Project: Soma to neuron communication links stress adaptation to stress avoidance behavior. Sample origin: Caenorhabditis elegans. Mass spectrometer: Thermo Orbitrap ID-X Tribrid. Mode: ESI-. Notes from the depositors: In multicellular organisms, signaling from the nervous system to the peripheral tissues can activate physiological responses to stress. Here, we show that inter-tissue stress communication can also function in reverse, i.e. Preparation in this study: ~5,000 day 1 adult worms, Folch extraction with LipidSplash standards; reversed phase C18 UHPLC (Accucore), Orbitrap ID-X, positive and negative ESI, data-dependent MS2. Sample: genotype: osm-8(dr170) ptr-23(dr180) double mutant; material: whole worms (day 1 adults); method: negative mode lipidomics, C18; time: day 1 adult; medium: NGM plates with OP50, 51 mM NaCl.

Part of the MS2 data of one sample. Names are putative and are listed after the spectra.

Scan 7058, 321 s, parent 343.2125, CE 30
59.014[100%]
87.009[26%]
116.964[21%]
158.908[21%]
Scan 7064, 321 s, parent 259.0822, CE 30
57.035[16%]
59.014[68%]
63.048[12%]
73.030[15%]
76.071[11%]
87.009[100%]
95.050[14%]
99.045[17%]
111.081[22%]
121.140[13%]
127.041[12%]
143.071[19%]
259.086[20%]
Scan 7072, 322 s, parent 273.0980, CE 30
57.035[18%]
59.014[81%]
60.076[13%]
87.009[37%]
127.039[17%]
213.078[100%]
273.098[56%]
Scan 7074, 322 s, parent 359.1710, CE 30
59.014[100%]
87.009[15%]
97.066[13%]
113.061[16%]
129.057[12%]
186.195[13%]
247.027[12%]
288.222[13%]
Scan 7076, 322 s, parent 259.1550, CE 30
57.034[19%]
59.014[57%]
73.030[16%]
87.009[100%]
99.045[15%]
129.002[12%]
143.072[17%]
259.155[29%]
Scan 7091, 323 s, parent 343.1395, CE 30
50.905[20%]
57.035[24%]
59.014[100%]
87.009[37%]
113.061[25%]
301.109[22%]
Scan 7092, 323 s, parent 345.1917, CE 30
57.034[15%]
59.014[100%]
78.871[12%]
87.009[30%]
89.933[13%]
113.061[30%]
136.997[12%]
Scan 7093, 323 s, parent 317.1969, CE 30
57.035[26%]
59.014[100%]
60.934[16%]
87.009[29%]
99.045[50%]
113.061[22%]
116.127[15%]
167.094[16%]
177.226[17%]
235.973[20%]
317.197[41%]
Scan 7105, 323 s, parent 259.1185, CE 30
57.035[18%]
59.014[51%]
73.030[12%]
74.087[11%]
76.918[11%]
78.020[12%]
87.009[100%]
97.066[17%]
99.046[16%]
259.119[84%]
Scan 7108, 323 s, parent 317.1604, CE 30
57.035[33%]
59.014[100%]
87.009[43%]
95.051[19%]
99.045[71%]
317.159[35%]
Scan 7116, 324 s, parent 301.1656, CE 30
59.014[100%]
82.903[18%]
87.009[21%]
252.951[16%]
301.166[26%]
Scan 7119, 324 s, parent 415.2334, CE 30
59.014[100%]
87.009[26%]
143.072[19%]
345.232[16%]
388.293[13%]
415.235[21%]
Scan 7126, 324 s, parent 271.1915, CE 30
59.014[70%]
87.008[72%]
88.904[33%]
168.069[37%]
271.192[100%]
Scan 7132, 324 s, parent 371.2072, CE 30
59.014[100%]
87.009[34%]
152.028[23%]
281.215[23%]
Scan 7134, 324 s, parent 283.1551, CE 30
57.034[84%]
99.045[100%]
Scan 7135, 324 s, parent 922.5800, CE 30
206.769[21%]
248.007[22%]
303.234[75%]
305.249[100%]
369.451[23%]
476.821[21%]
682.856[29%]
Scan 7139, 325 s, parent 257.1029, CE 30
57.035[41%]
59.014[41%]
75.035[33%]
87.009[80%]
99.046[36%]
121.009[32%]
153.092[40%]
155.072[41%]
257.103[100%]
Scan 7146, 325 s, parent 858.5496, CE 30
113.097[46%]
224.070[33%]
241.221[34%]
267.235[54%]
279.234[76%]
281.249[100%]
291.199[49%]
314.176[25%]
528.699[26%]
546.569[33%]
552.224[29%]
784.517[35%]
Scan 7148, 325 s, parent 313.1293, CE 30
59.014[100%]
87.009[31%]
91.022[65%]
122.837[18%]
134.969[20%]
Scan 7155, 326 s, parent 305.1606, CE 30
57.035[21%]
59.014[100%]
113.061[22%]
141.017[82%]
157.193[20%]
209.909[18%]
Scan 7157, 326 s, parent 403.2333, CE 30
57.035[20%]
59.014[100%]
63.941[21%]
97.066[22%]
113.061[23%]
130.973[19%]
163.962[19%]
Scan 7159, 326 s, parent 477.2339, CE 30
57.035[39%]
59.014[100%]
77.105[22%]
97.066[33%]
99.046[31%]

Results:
7058 (343.2125): The ion is C18H31O6-.
Peaks:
- 87.009 C3H3O3-
- 59.014 C2H3O2-
7064 (259.0822): The ion is C11H15O7-.
Peaks:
- 143.071 C7H11O3-
- 111.081 C7H11O-
- 99.045 C5H7O2-
- 95.050 C6H7O-
- 87.009 C3H3O3-
- 73.030 C3H5O2-
- 59.014 C2H3O2-
- 57.035 C3H5O-
7072 (273.0980): The ion is C12H17O7-.
Peaks:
- 273.098 C12H17O7- precursor
- 213.078 C10H13O5- (C2H4O2 lost)
- 87.009 C3H3O3-
- 59.014 C2H3O2-
- 57.035 C3H5O-
7074 (359.1710): The ion is C17H27O8-.
Peaks:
- 113.061 C6H9O2-
- 97.066 C6H9O-
- 87.009 C3H3O3-
- 59.014 C2H3O2-
7076 (259.1550): The ion is C13H23O5-.
Peaks:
- 259.155 C13H23O5- precursor
- 143.072 C7H11O3-
- 99.045 C5H7O2-
- 87.009 C3H3O3-
- 73.030 C3H5O2-
- 59.014 C2H3O2-
- 57.034 C3H5O-
7091 (343.1395): The ion is C16H23O8-.
Peaks:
- 113.061 C6H9O2-
- 87.009 C3H3O3-
- 59.014 C2H3O2-
- 57.035 C3H5O-
7092 (345.1917): The ion is C17H29O7-.
Peaks:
- 113.061 C6H9O2-
- 87.009 C3H3O3-
- 59.014 C2H3O2-
- 57.034 C3H5O-
7093 (317.1969): The ion is C16H29O6-.
Peaks:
- 317.197 C16H29O6- precursor
- 113.061 C6H9O2-
- 99.045 C5H7O2-
- 87.009 C3H3O3-
- 59.014 C2H3O2-
- 57.035 C3H5O-
7105 (259.1185): The ion is C12H19O6-.
Peaks:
- 259.119 C12H19O6- precursor
- 99.046 C5H7O2-
- 97.066 C6H9O-
- 87.009 C3H3O3-
- 73.030 C3H5O2-
- 59.014 C2H3O2-
- 57.035 C3H5O-
7108 (317.1604): Best ion formula, uncertain: C15H25O7-.
Peaks:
- 317.159 C15H25O7- precursor
- 99.045 C5H7O2-
- 95.051 C6H7O-
- 87.009 C3H3O3-
- 59.014 C2H3O2-
- 57.035 C3H5O-
7116 (301.1656): The ion is C15H25O6-.
Peaks:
- 301.166 C15H25O6- precursor
- 87.009 C3H3O3-
- 59.014 C2H3O2-
7119 (415.2334): The ion is C21H35O8-.
Peaks:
- 415.235 C21H35O8- precursor
- 143.072 C7H11O3-
- 87.009 C3H3O3-
- 59.014 C2H3O2-
7126 (271.1915): The ion is C15H27O4-.
Peaks:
- 271.192 C15H27O4- precursor
- 87.008 C3H3O3-
- 59.014 C2H3O2-
7132 (371.2072): The ion is C19H31O7-.
Peaks:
- 87.009 C3H3O3-
- 59.014 C2H3O2-
7134 (283.1551): The ion is C15H23O5-.
Peaks:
- 99.045 C5H7O2-
- 57.034 C3H5O-
7135 (922.5800): Unassigned.
7139 (257.1029): The ion is C12H17O6-.
Peaks:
- 257.103 C12H17O6- precursor
- 155.072 C8H11O3-
- 153.092 C9H13O2-
- 99.046 C5H7O2-
- 87.009 C3H3O3-
- 59.014 C2H3O2-
- 57.035 C3H5O-
7146 (858.5496): No confident match or formula.
7148 (313.1293): The ion is C15H21O7-. Another ion of the same compound would help confirm this.
Peaks:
- 87.009 C3H3O3-
- 59.014 C2H3O2-
7155 (305.1606): The ion is C14H25O7-. Another ion of the same compound would help confirm this.
Peaks:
- 113.061 C6H9O2-
- 59.014 C2H3O2-
- 57.035 C3H5O-
7157 (403.2333): The ion is C20H35O8-.
Peaks:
- 113.061 C6H9O2-
- 97.066 C6H9O-
- 59.014 C2H3O2-
- 57.035 C3H5O-
7159 (477.2339): The ion is C22H37O11-.
Peaks:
- 99.046 C5H7O2-
- 97.066 C6H9O-
- 59.014 C2H3O2-
- 57.035 C3H5O-
